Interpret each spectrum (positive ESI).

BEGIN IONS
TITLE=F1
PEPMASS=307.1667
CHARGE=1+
108.080 4
112.089 4
120.081 4
122.061 9 C7H8NO+
124.077 7 C7H10NO+
126.091 7 C7H12NO+
136.076 86 C8H10NO+
137.083 7 C5H13O4+
138.058 4
138.092 52 C8H12NO+
139.094 8
145.080 4
148.075 4 C9H10NO+
151.087 5 C8H11N2O+
152.070 11 C8H10NO2+
162.092 4 C10H12NO+
164.072 100 C9H10NO2+
165.075 7
174.065 4
177.092 4 C11H13O2+
180.102 23
181.107 7
182.082 7 C9H12NO3+
186.071 4
188.073 4 C11H10NO2+
206.082 4 C11H12NO3+
272.139 4
307.164 4 precursor
END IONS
The ion is C16H23N2O4+. Confidence 0.99. tR 4.0 min.

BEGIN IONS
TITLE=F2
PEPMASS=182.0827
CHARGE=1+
91.054 12 C7H7+
92.055 3
96.047 3
97.966 5
98.064 3
107.068 5
108.042 4
108.082 7 C7H10N+
109.048 6
113.964 5
118.941 3
119.078 4
121.089 4
136.076 100 C8H10NO+
137.080 18
140.071 8 C7H10NO2+
143.002 4
144.083 3
158.095 7
163.054 4
164.073 9 C9H10NO2+
165.070 6
END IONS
C9H12NO3+; most likely C9H11NO3 as [M+H]+. No structure assigned. Confidence 0.94. tR 4.2 min.

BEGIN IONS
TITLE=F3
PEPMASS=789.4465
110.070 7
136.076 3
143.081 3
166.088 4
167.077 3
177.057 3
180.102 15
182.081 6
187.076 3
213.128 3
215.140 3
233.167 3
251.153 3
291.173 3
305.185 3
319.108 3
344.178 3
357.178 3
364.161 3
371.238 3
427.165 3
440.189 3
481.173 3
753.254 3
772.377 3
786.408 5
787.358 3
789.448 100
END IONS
Unknown. tR 4.5 min.

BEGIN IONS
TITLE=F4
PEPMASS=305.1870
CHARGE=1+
108.081 17 C7H10N+
120.081 15 C8H10N+
121.089 9
124.076 15 C7H10NO+
138.092 18 C8H12NO+
162.092 7 C10H12NO+
166.086 13 C9H12NO2+
167.092 5
180.102 100
181.106 10
245.165 18 C15H21N2O+
246.167 4
END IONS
The ion is C17H25N2O3+. Confidence 0.98. tR 4.5 min.

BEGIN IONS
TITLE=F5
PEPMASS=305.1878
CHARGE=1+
95.086 4
108.081 18 C7H10N+
120.082 14 C8H10N+
121.089 11
124.076 16 C7H10NO+
138.092 19 C8H12NO+
162.092 9 C10H12NO+
166.086 12 C9H12NO2+
167.093 3
168.102 3
180.103 100
181.106 12
217.171 3
245.166 18 C15H21N2O+
END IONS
The ion is C17H25N2O3+. Confidence 0.98. tR 4.6 min.

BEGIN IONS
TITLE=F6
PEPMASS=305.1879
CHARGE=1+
95.086 5 C7H11+
108.082 16 C7H10N+
120.081 13 C8H10N+
121.089 10
124.077 13 C7H10NO+
138.092 19 C8H12NO+
162.092 8 C10H12NO+
166.087 12 C9H12NO2+
167.094 4
168.102 3
180.103 100
181.106 11
245.166 17 C15H21N2O+
END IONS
The ion is C17H25N2O3+. Confidence 0.98. tR 4.6 min.

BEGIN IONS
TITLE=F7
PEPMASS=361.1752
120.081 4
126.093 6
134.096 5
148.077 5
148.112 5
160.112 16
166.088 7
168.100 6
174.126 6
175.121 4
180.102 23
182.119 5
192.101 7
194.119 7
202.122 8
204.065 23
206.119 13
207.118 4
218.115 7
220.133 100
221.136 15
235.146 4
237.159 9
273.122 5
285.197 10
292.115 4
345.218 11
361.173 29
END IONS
Unassigned. tR 4.7 min.

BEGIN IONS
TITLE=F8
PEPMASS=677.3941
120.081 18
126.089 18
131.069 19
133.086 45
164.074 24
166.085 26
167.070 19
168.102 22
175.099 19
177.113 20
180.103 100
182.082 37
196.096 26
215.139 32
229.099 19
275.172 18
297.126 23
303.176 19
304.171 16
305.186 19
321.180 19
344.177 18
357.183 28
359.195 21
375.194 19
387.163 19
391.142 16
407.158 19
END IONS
No confident match or formula. tR 5.0 min.

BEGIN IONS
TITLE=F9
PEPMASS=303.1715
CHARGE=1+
91.056 7 C7H7+
107.050 12 C7H7O+
108.081 8 C7H10N+
120.082 14 C8H10N+
121.089 14
124.077 8 C7H10NO+
131.088 6 C10H11+
138.092 21 C8H12NO+
145.102 8 C11H13+
147.082 11 C10H11O+
150.043 7
159.080 7 C11H11O+
162.092 11 C10H12NO+
166.088 6 C9H12NO2+
168.083 8 C12H10N+
169.076 10 C11H9N2+
180.102 100
181.103 9
187.076 7 C12H11O2+
195.093 57
196.097 20
214.104 6
241.096 14 C14H13N2O2+
245.166 7 C15H21N2O+
259.109 7 C14H15N2O3+
259.145 6 C15H19N2O2+
269.092 9
287.104 8
END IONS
The ion is C17H23N2O3+. Another ion of the same compound would help confirm this. Confidence 0.91. tR 5.1 min.

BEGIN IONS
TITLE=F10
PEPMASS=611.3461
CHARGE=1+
180.102 6
194.082 3
301.156 13 C17H21N2O3+
329.151 6
343.166 18
344.174 44
345.178 11
357.097 3
466.235 3
468.251 100
469.254 30
470.258 5
486.260 4
593.334 55 C33H45N4O6+
594.337 22
595.341 4
611.345 7 precursor
END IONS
C33H47N4O7+; most likely C33H46N4O7 as [M+H]+. No structure assigned. Confidence 0.99. tR 5.1 min.
Chance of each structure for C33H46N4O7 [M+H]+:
  CCC1C(C=C2NC(Cc3[nH]c(CC4NC(=O)C(C(C)O)=C4C)c(C)c3CCC(=O)O)=C(CCC(=O)O)C2C)NC(=O)C1C: 6%
  CC=C1C(O)NC(Cc2[nH]c(C=c3[nH]c(=C(O)C4NC(=O)C(C)C4CC)c(C)c3CCC(=O)O)c(CCC(=O)O)c2C)C1C: 6%
  none of these: 88%

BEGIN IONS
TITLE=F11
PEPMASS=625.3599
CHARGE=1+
180.102 11
289.154 4
301.155 15
302.158 3
329.149 6
343.165 17
344.173 38 C16H26NO7+
345.178 9
466.234 11 C26H32N3O5+
467.240 6
468.251 100
469.254 35
470.255 8
591.317 3
593.333 71 C33H45N4O6+
594.336 26
595.340 5
622.030 10
623.034 4
625.358 3 precursor
END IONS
C34H49N4O7+; most likely C34H48N4O7 as [M+H]+. No structure assigned. Class: Tetrapyrroles and derivatives. Confidence 0.94. tR 5.3 min.

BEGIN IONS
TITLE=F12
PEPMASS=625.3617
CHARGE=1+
180.102 9
289.155 4
301.155 13
329.151 7
343.167 18
344.174 39
345.177 11
466.235 3
467.239 3
468.251 100
469.254 29
470.259 6
593.335 64 C33H45N4O6+
594.338 25
595.342 6
622.029 5
625.361 4
END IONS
C34H49N4O7+; most likely C34H48N4O7 as [M+H]+. No structure assigned. Confidence 0.94. tR 5.3 min.

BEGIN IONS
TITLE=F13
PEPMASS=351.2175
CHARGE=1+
105.071 35 C8H9+
107.086 32 C8H11+
109.102 41 C8H13+
119.085 51 C9H11+
121.101 32 C9H13+
131.087 43 C10H11+
133.102 32 C10H13+
145.101 51 C11H13+
147.118 38 C11H15+
149.133 28 C11H17+
157.101 36 C12H13+
159.117 46 C12H15+
161.132 32 C12H17+
171.119 40 C13H15+
185.132 27 C14H17+
199.148 36 C15H19+
211.150 33
213.165 39 C16H21+
229.196 31 C17H25+
239.180 54 C18H23+
241.193 64
251.179 73 C19H23+
257.191 100 C18H25O+
258.192 33
269.190 59 C19H25O+
285.184 45 C19H25O2+
287.202 44 C19H27O2+
303.198 45 C19H27O3+
END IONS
C20H31O5+; most likely C20H30O5 as [M+H]+. No structure assigned. Confidence 0.92. tR 5.5 min.
Chance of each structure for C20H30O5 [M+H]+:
  CC1C2=CC(=O)OC2(O)CC2C1C(O)CC1C(C)(CO)CCCC21C: 6%
  CC1(C(=O)O)CCCC2(C)C3CC(O)C4(CO)CC3(CCC12)CC4=O: 5%
  CC1(C(=O)O)CCCC2(C)C1CCC13CC(=O)C(CO)(CCC21)C3O: 4%
  CC1(C(=O)O)CCCC2(C)C1CC(O)C13CC(=O)C(CO)(CCC21)C3: 3%
  none of these: 82%

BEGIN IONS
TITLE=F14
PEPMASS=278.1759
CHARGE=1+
103.056 24 C8H7+
104.064 7
110.074 6
112.076 78 C6H10NO+
113.079 19
120.081 8 C8H10N+
123.045 75 C7H7O2+
129.069 6
131.050 73 C9H7O+
132.054 10
133.064 32 C9H9O+
137.059 7 C8H9O2+
140.106 7
147.080 15 C10H11O+
149.060 100 C9H9O2+
150.065 20
154.121 6
168.139 88 C10H18NO+
169.139 16
175.077 7 C11H11O2+
178.123 6 C11H16NO+
185.136 8 C14H17+
193.086 23 C11H13O3+
194.095 7
195.089 7
234.129 14
260.165 15 C16H22NO2+
278.177 94 precursor
END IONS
C16H24NO3+; most likely C16H23NO3 as [M+H]+. No structure assigned. Confidence 0.79. tR 5.6 min.
Chance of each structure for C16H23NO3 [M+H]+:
  O=C(CCCCc1ccc(O)c(O)c1)N1CCCCC1: 44%
  none of these: 56%

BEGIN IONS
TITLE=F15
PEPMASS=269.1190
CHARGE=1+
98.036 11
108.054 16
109.054 10
119.087 14 C9H11+
121.087 11
131.048 16 C9H7O+
133.068 14
145.066 12 C10H9O+
147.080 13 C10H11O+
157.061 11
161.058 22
162.069 19
165.073 15 C13H9+
175.077 100 C11H11O2+
176.076 25
179.072 10 C10H11O3+
184.043 10
193.071 11
195.031 10
201.079 10
207.085 11
209.100 36 C15H13O+
212.086 12
213.093 10 C14H13O2+
213.124 10
236.081 15
251.111 27
269.120 16 precursor
END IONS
The ion is C17H17O3+. Confidence 0.94. tR 5.8 min.

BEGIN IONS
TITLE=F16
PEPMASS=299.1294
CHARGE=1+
105.069 23 C8H9+
107.049 100 C7H7O+
108.052 13
117.071 7 C9H9+
121.063 6
124.070 6
127.055 9 C10H7+
131.083 7
133.065 98 C9H9O+
134.067 14
141.073 9
143.092 6
145.065 60 C10H9O+
146.069 6
149.058 12
150.088 8
159.082 22 C11H11O+
169.079 6
171.054 7
191.073 8
217.100 7 C17H13+
227.087 7 C18H11+
232.086 8
235.111 10
245.098 15 C18H13O+
246.099 7
247.079 10 C17H11O2+
248.087 12
END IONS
Formula C18H18O4, ion [M+H]+. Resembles Enterolactone (Oc1cccc(CC2COC(=O)C2Cc2cccc(O)c2)c1) but not peak for peak; possibly an isomer. tR 6.0 min.

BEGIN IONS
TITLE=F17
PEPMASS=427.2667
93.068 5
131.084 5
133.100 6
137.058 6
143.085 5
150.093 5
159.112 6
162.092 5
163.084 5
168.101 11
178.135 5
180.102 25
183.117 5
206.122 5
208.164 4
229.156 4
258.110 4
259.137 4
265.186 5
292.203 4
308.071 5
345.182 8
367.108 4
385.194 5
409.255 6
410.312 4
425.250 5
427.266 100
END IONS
Unassigned. tR 6.1 min.

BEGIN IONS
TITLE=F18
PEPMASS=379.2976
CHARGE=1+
95.088 10 C7H11+
107.085 11 C8H11+
109.102 20 C8H13+
119.087 10 C9H11+
126.095 10
129.070 9 C10H9+
131.086 9 C10H11+
145.102 8 C11H13+
147.083 12 C10H11O+
147.118 11 C11H15+
151.147 13 C11H19+
154.089 10 C8H12NO2+
155.087 9 C12H11+
166.090 10
171.116 15 C8H15N2O2+
180.104 13
181.103 9 C14H13+
196.097 9 C10H14NO3+
227.180 11
245.191 12 C17H25O+
255.178 14
263.199 11
344.259 27 C22H34NO2+
345.259 9 C21H33N2O2+
361.286 26 C22H37N2O2+
362.272 27 C22H36NO3+
377.234 11
379.297 100 precursor
END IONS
The ion is C22H39N2O3+. Confidence 0.94. tR 6.3 min.

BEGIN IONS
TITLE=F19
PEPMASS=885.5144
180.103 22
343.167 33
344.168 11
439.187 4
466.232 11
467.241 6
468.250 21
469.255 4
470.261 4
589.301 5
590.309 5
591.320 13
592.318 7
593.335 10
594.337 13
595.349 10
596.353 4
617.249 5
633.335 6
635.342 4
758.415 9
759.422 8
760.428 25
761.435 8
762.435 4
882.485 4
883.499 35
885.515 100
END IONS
No confident match or formula. tR 6.3 min.

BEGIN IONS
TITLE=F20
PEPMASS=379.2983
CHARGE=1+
108.082 24 C7H10N+
119.086 16 C9H11+
121.100 18 C9H13+
143.088 18 C11H11+
147.080 16 C10H11O+
147.117 15 C11H15+
150.096 22
151.076 19 C9H11O2+
159.114 31 C7H15N2O2+
161.098 15 C11H13O+
163.076 26 C10H11O2+
168.102 35 C9H14NO2+
171.119 18 C13H15+
173.133 22 C13H17+
175.079 18
180.102 20
192.108 18
194.120 25 C11H16NO2+
227.179 24 C12H23N2O2+
245.192 30 C17H25O+
255.176 33
273.185 16
343.169 23
344.262 35 C22H34NO2+
361.286 28 C22H37N2O2+
362.271 37 C22H36NO3+
377.226 18
379.298 100 precursor
END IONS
Best ion formula, uncertain: C22H39N2O3+. Confidence 0.55. tR 6.3 min.

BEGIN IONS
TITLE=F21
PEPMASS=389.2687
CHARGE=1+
105.068 28
133.101 33 C10H13+
143.086 36 C11H11+
145.101 47 C11H13+
157.098 32
159.116 39
163.112 30 C11H15O+
168.101 33
171.118 40 C13H15+
181.104 32 C14H13+
183.115 32
185.136 30 C14H17+
197.132 30 C15H17+
199.146 44
211.146 38
223.148 30
225.162 39
227.145 40 C16H19O+
241.159 34 C17H21O+
253.160 40
271.168 30 C18H23O2+
293.186 28
297.185 40
317.225 31 C24H29+
335.235 100 C24H31O+
336.239 27
353.246 79 C24H33O2+
371.256 47 C24H35O3+
END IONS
Best ion formula, uncertain: C24H37O4+. Confidence 0.80. tR 6.6 min.

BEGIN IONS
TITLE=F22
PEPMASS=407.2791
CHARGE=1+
119.086 13 C9H11+
145.101 18 C11H13+
147.117 21 C11H15+
157.101 18 C12H13+
159.117 17 C12H15+
171.117 14 C13H15+
180.102 19
191.107 14 C12H15O2+
197.133 27 C15H17+
199.147 16 C15H19+
213.163 35 C16H21+
225.127 17
225.163 18
227.143 23
231.174 14 C16H23O+
241.193 14
243.138 55
244.140 16
245.152 18 C16H21O2+
271.168 14
285.184 17
297.184 14
307.243 75 C23H31+
308.244 20
335.236 44
353.248 100 C24H33O2+
354.249 31
371.257 28 C24H35O3+
END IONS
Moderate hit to 3-alpha-7-beta-12-keto, CC(CCC(=O)O)C1CCC2C3C(O)CC4CC(O)CCC4(C)C3CC(=O)C12C; C24H38O5 as [M+H]+. The formula is firmer than the structure. tR 6.6 min.

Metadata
The study covers: Homo sapiens, Rattus norvegicus
Mass spectrometer: maXis
Preparation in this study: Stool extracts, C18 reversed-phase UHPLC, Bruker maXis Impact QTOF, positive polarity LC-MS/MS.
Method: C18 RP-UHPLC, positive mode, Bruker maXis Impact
Material: stool
Project: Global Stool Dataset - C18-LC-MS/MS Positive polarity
